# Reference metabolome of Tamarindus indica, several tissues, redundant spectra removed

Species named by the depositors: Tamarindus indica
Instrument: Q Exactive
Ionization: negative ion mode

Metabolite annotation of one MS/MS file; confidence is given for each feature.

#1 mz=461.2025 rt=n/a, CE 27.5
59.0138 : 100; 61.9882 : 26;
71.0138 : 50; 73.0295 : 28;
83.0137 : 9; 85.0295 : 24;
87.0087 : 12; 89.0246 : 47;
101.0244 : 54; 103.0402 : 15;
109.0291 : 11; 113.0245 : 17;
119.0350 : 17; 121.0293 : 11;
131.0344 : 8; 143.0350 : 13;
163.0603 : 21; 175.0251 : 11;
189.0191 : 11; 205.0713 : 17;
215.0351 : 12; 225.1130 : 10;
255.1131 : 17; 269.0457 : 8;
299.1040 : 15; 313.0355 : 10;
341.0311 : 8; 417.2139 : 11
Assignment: Composition C21H33O11-; not identified further.
Assigned peaks: 417.2139 C20H33O9- (loss of CO2); 225.1130 C12H17O4-; 215.0351 C12H7O4-; 205.0713 C8H13O6-; 175.0251 C6H7O6-; 143.0350 C6H7O4-; 131.0344 C5H7O4-; 121.0293 C7H5O2-; 119.0350 C4H7O4-; 113.0245 C5H5O3-; 109.0291 C6H5O2-; 103.0402 C4H7O3-; 101.0244 C4H5O3-; 89.0246 C3H5O3-; 87.0087 C3H3O3-; 85.0295 C4H5O2-; 83.0137 C4H3O2-; 73.0295 C3H5O2-; 71.0138 C3H3O2-; 59.0138 C2H3O2-

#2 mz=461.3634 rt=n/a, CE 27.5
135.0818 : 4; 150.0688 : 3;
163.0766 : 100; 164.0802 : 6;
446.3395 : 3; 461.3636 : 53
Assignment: Composition C29H49O4-; not identified further. Likely class: Prenol lipids.
Assigned peaks: 461.3636 C29H49O4- precursor; 163.0766 C10H11O2-; 135.0818 C9H11O-

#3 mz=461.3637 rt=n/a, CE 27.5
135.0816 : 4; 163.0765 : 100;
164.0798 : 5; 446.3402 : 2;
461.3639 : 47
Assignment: Composition C29H49O4-; not identified further. Likely class: Prenol lipids.
Assigned peaks: 461.3639 C29H49O4- precursor; 163.0765 C10H11O2-
